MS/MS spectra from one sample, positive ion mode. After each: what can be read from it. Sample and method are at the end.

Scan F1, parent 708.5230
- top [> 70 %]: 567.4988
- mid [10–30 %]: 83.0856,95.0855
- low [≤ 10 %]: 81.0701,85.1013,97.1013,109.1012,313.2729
Ion formula C37H75NO9P+; adduct and structure open. Class: Glycerophospholipids. (p = 0.96). Retention 4.5 min.
Annotated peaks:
  m/z 81.0701 C6H9+
  m/z 83.0856 C6H11+
  m/z 85.1013 C6H13+
  m/z 95.0855 C7H11+
  m/z 97.1013 C7H13+
  m/z 109.1012 C8H13+
  m/z 313.2729 C19H37O3+
  m/z 567.4988 C35H67O5+ loss of C2H8NO4P

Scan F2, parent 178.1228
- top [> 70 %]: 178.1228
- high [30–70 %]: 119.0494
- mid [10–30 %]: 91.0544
Ion formula C11H16NO+; adduct and structure open. (p = 1.00). Retention 4.6 min.
Possible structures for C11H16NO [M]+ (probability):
  trimethyl(phenacyl)azanium, C[N+](C)(C)CC(=O)c1ccccc1 15%
  (2-formylphenyl)methyl-trimethylazanium, C[N+](C)(C)Cc1ccccc1C=O 5%
  other 80%
Annotated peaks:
  m/z 91.0544 C7H7+ loss of C4H9NO
  m/z 119.0494 C8H7O+ loss of C3H9N
  m/z 178.1228 precursor

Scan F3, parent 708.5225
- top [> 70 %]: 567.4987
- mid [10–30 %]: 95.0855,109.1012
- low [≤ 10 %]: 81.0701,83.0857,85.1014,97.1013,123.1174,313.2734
Ion formula C37H75NO9P+; adduct and structure open. Class: Glycerophospholipids. (p = 0.96). Retention 4.7 min.
Annotated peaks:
  m/z 81.0701 C6H9+
  m/z 83.0857 C6H11+
  m/z 85.1014 C6H13+
  m/z 95.0855 C7H11+
  m/z 97.1013 C7H13+
  m/z 109.1012 C8H13+
  m/z 123.1174 C9H15+
  m/z 313.2734 C19H37O3+
  m/z 567.4987 C35H67O5+ loss of C2H8NO4P

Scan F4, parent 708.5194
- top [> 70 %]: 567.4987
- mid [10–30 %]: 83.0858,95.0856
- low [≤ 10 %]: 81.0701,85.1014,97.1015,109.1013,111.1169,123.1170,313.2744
Ion formula C37H75NO9P+; adduct and structure open. Class: Glycerophospholipids. (p = 0.96). Retention 4.7 min.
Annotated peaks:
  m/z 81.0701 C6H9+
  m/z 83.0858 C6H11+
  m/z 85.1014 C6H13+
  m/z 95.0856 C7H11+
  m/z 97.1015 C7H13+
  m/z 109.1013 C8H13+
  m/z 123.1170 C9H15+
  m/z 313.2744 C19H37O3+
  m/z 567.4987 C35H67O5+ loss of C2H8NO4P

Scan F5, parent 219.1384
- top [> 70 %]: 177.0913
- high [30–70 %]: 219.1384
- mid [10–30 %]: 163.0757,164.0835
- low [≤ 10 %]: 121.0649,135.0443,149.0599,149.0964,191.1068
Ion formula C14H19O2+; adduct and structure open. (p = 0.99). Retention 4.8 min.
Possible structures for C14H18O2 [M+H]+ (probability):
  2,2,7,7-tetramethyl-3,6-dihydrofuro[3,2-g][1]benzofuran, CC1(C)Cc2ccc3c(c2O1)OC(C)(C)C3 12%
  3,8-dimethyl-2,3,4,7,8,9-hexahydropyrano[2,3-g]chromene, CC1COc2cc3c(cc2C1)OCC(C)C3 5%
  2,2-dimethyl-7-(2-methylprop-2-enoxy)-3H-1-benzofuran, C=C(C)COc1cccc2c1OC(C)(C)C2 4%
  other 79%
Annotated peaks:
  m/z 121.0649 C8H9O+ loss of C6H10O
  m/z 149.0599 C9H9O2+ loss of C5H10
  m/z 163.0757 C10H11O2+ loss of C4H8
  m/z 164.0835 C10H12O2+•
  m/z 177.0913 C11H13O2+ loss of C3H6
  m/z 191.1068 C12H15O2+ loss of C2H4
  m/z 219.1384 precursor

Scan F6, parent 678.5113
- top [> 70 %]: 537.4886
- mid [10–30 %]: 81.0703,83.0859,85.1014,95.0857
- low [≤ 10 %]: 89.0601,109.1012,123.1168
Lipid: PE 31:0 (C36H72NO8P, [M+H]+). Retention 4.7 min.
Annotated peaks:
  m/z 81.0703 C6H9+
  m/z 83.0859 C6H11+
  m/z 85.1014 C6H13+
  m/z 95.0857 C7H11+
  m/z 109.1012 C8H13+
  m/z 537.4886 C34H65O4+ loss of C2H8NO4P

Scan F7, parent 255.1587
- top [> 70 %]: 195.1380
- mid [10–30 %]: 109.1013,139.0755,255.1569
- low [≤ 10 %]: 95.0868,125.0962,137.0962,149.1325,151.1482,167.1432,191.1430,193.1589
Ion formula C14H23O4+; adduct and structure open. (p = 0.99). Retention 4.2 min.
Annotated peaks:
  m/z 109.1013 C8H13+ loss of C6H10O4
  m/z 125.0962 C8H13O+ loss of C6H10O3
  m/z 137.0962 C9H13O+ loss of C5H10O3
  m/z 139.0755 C8H11O2+ loss of C6H12O2
  m/z 149.1325 C11H17+ loss of C3H6O4
  m/z 151.1482 C11H19+ loss of C3H4O4
  m/z 167.1432 C11H19O+ loss of C3H4O3
  m/z 191.1430 C13H19O+ loss of CH2O2 + H2O
  m/z 195.1380 C12H19O2+ loss of C2H4O2
  m/z 255.1569 precursor

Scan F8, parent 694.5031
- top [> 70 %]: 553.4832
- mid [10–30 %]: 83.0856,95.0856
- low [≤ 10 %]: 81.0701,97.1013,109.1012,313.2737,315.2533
Ion formula C36H73NO9P+; adduct and structure open. Class: Glycerophospholipids. (p = 0.99). Retention 4.0 min.
Annotated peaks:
  m/z 81.0701 C6H9+
  m/z 83.0856 C6H11+
  m/z 95.0856 C7H11+
  m/z 109.1012 C8H13+
  m/z 313.2737 C19H37O3+
  m/z 553.4832 C34H65O5+ loss of C2H8NO4P

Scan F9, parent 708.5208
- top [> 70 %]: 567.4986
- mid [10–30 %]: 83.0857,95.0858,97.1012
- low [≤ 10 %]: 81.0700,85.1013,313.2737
Ion formula C37H75NO9P+; adduct and structure open. Class: Glycerophospholipids. (p = 0.96). Retention 4.0 min.
Annotated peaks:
  m/z 81.0700 C6H9+
  m/z 83.0857 C6H11+
  m/z 85.1013 C6H13+
  m/z 95.0858 C7H11+
  m/z 97.1012 C7H13+
  m/z 567.4986 C35H67O5+ loss of C2H8NO4P

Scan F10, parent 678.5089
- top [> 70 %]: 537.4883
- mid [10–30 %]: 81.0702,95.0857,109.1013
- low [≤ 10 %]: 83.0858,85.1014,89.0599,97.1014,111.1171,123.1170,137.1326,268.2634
PE 31:0, C36H72NO8P, [M+H]+; phosphatidylethanolamine by its class-specific fragments. Only the total of carbons and double bonds is known. Retention 5.0 min.
Annotated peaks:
  m/z 81.0702 C6H9+
  m/z 83.0858 C6H11+
  m/z 85.1014 C6H13+
  m/z 95.0857 C7H11+
  m/z 97.1014 C7H13+
  m/z 109.1013 C8H13+
  m/z 111.1171 C8H15+
  m/z 123.1170 C9H15+
  m/z 537.4883 C34H65O4+ loss of C2H8NO4P

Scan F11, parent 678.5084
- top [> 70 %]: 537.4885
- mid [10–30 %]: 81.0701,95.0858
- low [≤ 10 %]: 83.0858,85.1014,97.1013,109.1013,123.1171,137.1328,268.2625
PE 31:0, C36H72NO8P, [M+H]+; phosphatidylethanolamine by its class-specific fragments. Only the total of carbons and double bonds is known. Retention 4.9 min.
Annotated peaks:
  m/z 81.0701 C6H9+
  m/z 83.0858 C6H11+
  m/z 85.1014 C6H13+
  m/z 95.0858 C7H11+
  m/z 97.1013 C7H13+
  m/z 109.1013 C8H13+
  m/z 123.1171 C9H15+
  m/z 137.1328 C10H17+
  m/z 537.4885 C34H65O4+ loss of C2H8NO4P

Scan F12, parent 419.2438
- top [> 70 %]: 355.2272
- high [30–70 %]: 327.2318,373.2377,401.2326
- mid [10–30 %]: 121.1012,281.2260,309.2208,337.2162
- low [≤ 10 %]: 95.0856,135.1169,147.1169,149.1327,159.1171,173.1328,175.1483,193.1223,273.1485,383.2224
Ion formula C24H35O6+; adduct and structure open. (p = 1.00). Retention 4.7 min.
Annotated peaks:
  m/z 95.0856 C7H11+
  m/z 121.1012 C9H13+
  m/z 135.1169 C10H15+
  m/z 147.1169 C11H15+
  m/z 149.1327 C11H17+
  m/z 159.1171 C12H15+
  m/z 173.1328 C13H17+
  m/z 175.1483 C13H19+
  m/z 193.1223 C12H17O2+
  m/z 273.1485 C17H21O3+ loss of C7H14O3
  m/z 281.2260 C21H29+ loss of C3H6O6
  m/z 309.2208 C22H29O+ loss of C2H6O5
  m/z 327.2318 C22H31O2+ loss of C2H4O4
  m/z 337.2162 C23H29O2+ loss of CH6O4
  m/z 355.2272 C23H31O3+ loss of CH2O2 + H2O
  m/z 373.2377 C23H33O4+ loss of CH2O2
  m/z 383.2224 C24H31O4+ loss of 2 H2O
  m/z 401.2326 C24H33O5+ loss of H2O

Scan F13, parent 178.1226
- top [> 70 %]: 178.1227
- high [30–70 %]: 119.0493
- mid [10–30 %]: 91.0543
Ion formula C11H16NO+; adduct and structure open. (p = 1.00). Retention 4.5 min.
Annotated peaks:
  m/z 91.0543 C7H7+ loss of C4H9NO
  m/z 119.0493 C8H7O+ loss of C3H9N
  m/z 178.1227 precursor

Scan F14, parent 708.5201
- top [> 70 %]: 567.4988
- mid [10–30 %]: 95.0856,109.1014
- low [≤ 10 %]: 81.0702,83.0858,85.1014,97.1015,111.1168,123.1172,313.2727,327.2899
Ion formula C37H75NO9P+; adduct and structure open. Class: Glycerophospholipids. (p = 0.96). Retention 4.9 min.
Annotated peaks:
  m/z 81.0702 C6H9+
  m/z 83.0858 C6H11+
  m/z 85.1014 C6H13+
  m/z 95.0856 C7H11+
  m/z 97.1015 C7H13+
  m/z 109.1014 C8H13+
  m/z 123.1172 C9H15+
  m/z 313.2727 C19H37O3+
  m/z 327.2899 C20H39O3+
  m/z 567.4988 C35H67O5+ loss of C2H8NO4P

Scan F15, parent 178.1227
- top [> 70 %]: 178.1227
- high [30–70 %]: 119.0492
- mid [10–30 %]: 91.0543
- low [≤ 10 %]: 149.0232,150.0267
Ion formula C11H16NO+; adduct and structure open. (p = 1.00). Retention 4.4 min.
Possible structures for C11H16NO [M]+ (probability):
  trimethyl(phenacyl)azanium, C[N+](C)(C)CC(=O)c1ccccc1 31%
  other 69%
Annotated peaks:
  m/z 91.0543 C7H7+ loss of C4H9NO
  m/z 119.0492 C8H7O+ loss of C3H9N
  m/z 178.1227 precursor

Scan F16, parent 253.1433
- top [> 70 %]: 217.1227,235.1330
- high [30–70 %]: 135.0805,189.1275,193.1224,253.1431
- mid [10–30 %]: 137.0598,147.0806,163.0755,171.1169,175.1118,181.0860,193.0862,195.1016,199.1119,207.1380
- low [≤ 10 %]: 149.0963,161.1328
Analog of 14-Hydroxy-Parthenolide (C=C1C(=O)OC2C1CCC(CO)=CCCC1(C)OC21); mass difference -12.0000, -C. Ion C14H21O4+, neutral C14H20O4. The scaffold is a hypothesis. Retention 4.1 min.
Annotated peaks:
  m/z 135.0805 C9H11O+ loss of C5H10O3
  m/z 137.0598 C8H9O2+ loss of C6H12O2
  m/z 147.0806 C10H11O+ loss of C4H10O3
  m/z 149.0963 C10H13O+ loss of C4H8O3
  m/z 161.1328 C12H17+ loss of C2H4O4
  m/z 171.1169 C13H15+ loss of CH6O4
  m/z 175.1118 C12H15O+ loss of C2H6O3
  m/z 189.1275 C13H17O+ loss of CH2O2 + H2O
  m/z 193.1224 C12H17O2+ loss of C2H4O2
  m/z 195.1016 C11H15O3+ loss of C3H6O
  m/z 199.1119 C14H15O+ loss of 3 H2O
  m/z 207.1380 C13H19O2+ loss of CH2O2
  m/z 217.1227 C14H17O2+ loss of 2 H2O
  m/z 235.1330 C14H19O3+ loss of H2O
  m/z 253.1431 precursor

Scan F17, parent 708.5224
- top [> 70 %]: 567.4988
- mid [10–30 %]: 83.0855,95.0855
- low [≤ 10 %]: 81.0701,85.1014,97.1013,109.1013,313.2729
Ion formula C37H75NO9P+; adduct and structure open. Class: Glycerophospholipids. (p = 0.96). Retention 4.4 min.
Annotated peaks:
  m/z 81.0701 C6H9+
  m/z 83.0855 C6H11+
  m/z 95.0855 C7H11+
  m/z 97.1013 C7H13+
  m/z 109.1013 C8H13+
  m/z 313.2729 C19H37O3+
  m/z 567.4988 C35H67O5+ loss of C2H8NO4P

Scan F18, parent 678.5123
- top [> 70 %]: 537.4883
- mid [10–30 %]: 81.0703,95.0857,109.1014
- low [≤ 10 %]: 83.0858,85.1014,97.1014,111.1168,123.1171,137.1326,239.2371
Ion formula C36H73NO8P+; adduct and structure open. Class: Glycerophospholipids. (p = 1.00). Retention 4.9 min.
Annotated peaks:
  m/z 81.0703 C6H9+
  m/z 83.0858 C6H11+
  m/z 85.1014 C6H13+
  m/z 95.0857 C7H11+
  m/z 97.1014 C7H13+
  m/z 109.1014 C8H13+
  m/z 123.1171 C9H15+
  m/z 537.4883 C34H65O4+ loss of C2H8NO4P

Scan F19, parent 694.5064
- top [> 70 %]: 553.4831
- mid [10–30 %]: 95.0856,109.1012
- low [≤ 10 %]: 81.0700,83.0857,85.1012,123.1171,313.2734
Ion formula C36H73NO9P+; adduct and structure open. Class: Glycerophospholipids. (p = 0.99). Retention 4.7 min.
Annotated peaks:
  m/z 81.0700 C6H9+
  m/z 83.0857 C6H11+
  m/z 85.1012 C6H13+
  m/z 95.0856 C7H11+
  m/z 109.1012 C8H13+
  m/z 313.2734 C19H37O3+
  m/z 553.4831 C34H65O5+ loss of C2H8NO4P

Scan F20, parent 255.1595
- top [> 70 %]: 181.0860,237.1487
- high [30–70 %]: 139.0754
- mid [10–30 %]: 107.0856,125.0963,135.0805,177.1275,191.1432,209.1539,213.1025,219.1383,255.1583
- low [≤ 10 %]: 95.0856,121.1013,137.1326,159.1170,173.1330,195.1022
Ion formula C14H23O4+; adduct and structure open. (p = 0.99). Retention 4.5 min.
Annotated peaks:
  m/z 95.0856 C7H11+ loss of C7H12O4
  m/z 107.0856 C8H11+ loss of C6H12O4
  m/z 121.1013 C9H13+ loss of C5H10O4
  m/z 125.0963 C8H13O+ loss of C6H10O3
  m/z 135.0805 C9H11O+ loss of C5H12O3
  m/z 137.1326 C10H17+ loss of C4H6O4
  m/z 139.0754 C8H11O2+ loss of C6H12O2
  m/z 159.1170 C12H15+ loss of C2H8O4
  m/z 173.1330 C13H17+ loss of CH6O4
  m/z 177.1275 C12H17O+ loss of C2H6O3
  m/z 181.0860 C10H13O3+ loss of C4H10O
  m/z 191.1432 C13H19O+ loss of CH2O2 + H2O
  m/z 195.1022 C11H15O3+ loss of C3H8O
  m/z 209.1539 C13H21O2+ loss of CH2O2
  m/z 219.1383 C14H19O2+ loss of 2 H2O
  m/z 237.1487 C14H21O3+ loss of H2O
  m/z 255.1583 precursor

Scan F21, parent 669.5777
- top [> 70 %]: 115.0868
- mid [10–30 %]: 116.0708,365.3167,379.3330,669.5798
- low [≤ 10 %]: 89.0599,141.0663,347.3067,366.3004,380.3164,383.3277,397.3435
Ion C39H77N2O6+, likely [M+H]+ of C39H76N2O6; structure open. Class: Carboxylic acids and derivatives. (p = 0.99). Retention 4.9 min.
Possible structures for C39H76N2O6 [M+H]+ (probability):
  CCCCCCCCCCCCCCCC(CC(=O)NC(CCCN)C(=O)O)OC(=O)CC(O)CCCCCCCCCCCCC (in silico) 6%
  CC(C)CCCCCCCCCCCC(O)CC(=O)OC(CCCCCCCCCCCC(C)C)CC(=O)NC(CCCN)C(=O)O (in silico) 4%
  other 90%
Annotated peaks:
  m/z 115.0868 C5H11N2O+
  m/z 116.0708 C5H10NO2+
  m/z 347.3067 C22H39N2O+
  m/z 365.3167 C22H41N2O2+
  m/z 366.3004 C22H40NO3+
  m/z 379.3330 C23H43N2O2+
  m/z 380.3164 C23H42NO3+
  m/z 383.3277 C22H43N2O3+
  m/z 397.3435 C23H45N2O3+
  m/z 669.5798 precursor

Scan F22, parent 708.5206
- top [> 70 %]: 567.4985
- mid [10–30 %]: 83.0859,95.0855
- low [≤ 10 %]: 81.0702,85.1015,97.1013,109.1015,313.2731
Ion formula C37H75NO9P+; adduct and structure open. (p = 0.96). Retention 4.6 min.
Annotated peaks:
  m/z 81.0702 C6H9+
  m/z 83.0859 C6H11+
  m/z 95.0855 C7H11+
  m/z 97.1013 C7H13+
  m/z 109.1015 C8H13+
  m/z 313.2731 C19H37O3+
  m/z 567.4985 C35H67O5+ loss of C2H8NO4P

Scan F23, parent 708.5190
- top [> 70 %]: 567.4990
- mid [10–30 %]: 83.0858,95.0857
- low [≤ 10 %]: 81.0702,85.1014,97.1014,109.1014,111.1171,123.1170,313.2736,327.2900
Ion formula C37H75NO9P+; adduct and structure open. Class: Glycerophospholipids. (p = 0.96). Retention 5.0 min.
Annotated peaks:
  m/z 81.0702 C6H9+
  m/z 83.0858 C6H11+
  m/z 85.1014 C6H13+
  m/z 95.0857 C7H11+
  m/z 97.1014 C7H13+
  m/z 109.1014 C8H13+
  m/z 123.1170 C9H15+
  m/z 313.2736 C19H37O3+
  m/z 567.4990 C35H67O5+ loss of C2H8NO4P

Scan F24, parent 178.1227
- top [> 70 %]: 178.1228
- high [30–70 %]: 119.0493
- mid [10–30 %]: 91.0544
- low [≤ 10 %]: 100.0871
Ion formula C11H16NO+; adduct and structure open. (p = 1.00). Retention 4.7 min.
Annotated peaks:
  m/z 91.0544 C7H7+ loss of C4H9NO
  m/z 119.0493 C8H7O+ loss of C3H9N
  m/z 178.1228 precursor

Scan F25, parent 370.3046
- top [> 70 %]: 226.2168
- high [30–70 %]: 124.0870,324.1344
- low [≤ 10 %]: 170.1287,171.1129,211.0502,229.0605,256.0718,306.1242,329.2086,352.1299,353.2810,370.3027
Not annotated. Retention 4.6 min.

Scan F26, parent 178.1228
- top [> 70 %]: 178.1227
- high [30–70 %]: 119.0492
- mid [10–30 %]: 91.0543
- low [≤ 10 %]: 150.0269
Ion formula C11H16NO+; adduct and structure open. (p = 0.99). Retention 4.0 min.
Annotated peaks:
  m/z 91.0543 C7H7+ loss of C4H9NO
  m/z 119.0492 C8H7O+ loss of C3H9N
  m/z 178.1227 precursor

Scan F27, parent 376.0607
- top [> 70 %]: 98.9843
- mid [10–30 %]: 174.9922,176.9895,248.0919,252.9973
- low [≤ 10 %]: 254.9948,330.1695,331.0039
No confident match or formula. Retention 4.6 min.

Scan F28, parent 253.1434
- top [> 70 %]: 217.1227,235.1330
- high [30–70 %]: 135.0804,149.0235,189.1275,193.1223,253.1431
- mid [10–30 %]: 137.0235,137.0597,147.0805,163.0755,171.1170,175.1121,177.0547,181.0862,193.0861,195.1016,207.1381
Ion C14H21O4+, likely [M+H]+ of C14H20O4; structure open. (p = 0.90). Retention 4.0 min.
Annotated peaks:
  m/z 135.0804 C9H11O+ loss of C5H10O3
  m/z 137.0235 C7H5O3+ loss of C7H16O
  m/z 137.0597 C8H9O2+ loss of C6H12O2
  m/z 147.0805 C10H11O+ loss of C4H10O3
  m/z 163.0755 C10H11O2+ loss of C4H10O2
  m/z 171.1170 C13H15+ loss of CH6O4
  m/z 175.1121 C12H15O+ loss of C2H6O3
  m/z 181.0862 C10H13O3+ loss of C4H8O
  m/z 189.1275 C13H17O+ loss of CH2O2 + H2O
  m/z 193.0861 C11H13O3+ loss of C3H8O
  m/z 193.1223 C12H17O2+ loss of C2H4O2
  m/z 195.1016 C11H15O3+ loss of C3H6O
  m/z 207.1381 C13H19O2+ loss of CH2O2
  m/z 217.1227 C14H17O2+ loss of 2 H2O
  m/z 235.1330 C14H19O3+ loss of H2O
  m/z 253.1431 precursor

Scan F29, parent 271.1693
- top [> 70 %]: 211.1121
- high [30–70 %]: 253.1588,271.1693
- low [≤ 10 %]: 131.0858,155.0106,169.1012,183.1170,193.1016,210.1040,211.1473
Ion formula C18H23O2+; adduct and structure open. (p = 1.00). Retention 4.9 min.
Annotated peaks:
  m/z 183.1170 C14H15+ loss of C4H8O2
  m/z 193.1016 C15H13+ loss of C3H10O2
  m/z 211.1121 C15H15O+ loss of C3H8O
  m/z 211.1473 C16H19+ loss of C2H4O2
  m/z 253.1588 C18H21O+ loss of H2O
  m/z 271.1693 precursor

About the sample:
Species: Amycolatopsis
Mass spectrometer: Q-Exactive
Study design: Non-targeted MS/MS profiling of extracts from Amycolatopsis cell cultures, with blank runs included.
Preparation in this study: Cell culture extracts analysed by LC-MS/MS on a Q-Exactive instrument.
Sample: material: cell culture extract; method: Q-Exactive LC-MS/MS
Dataset: Amycolatopsis Extracts
Keywords: Amycolatopsis, LC-MS/MS, extracts
Accession: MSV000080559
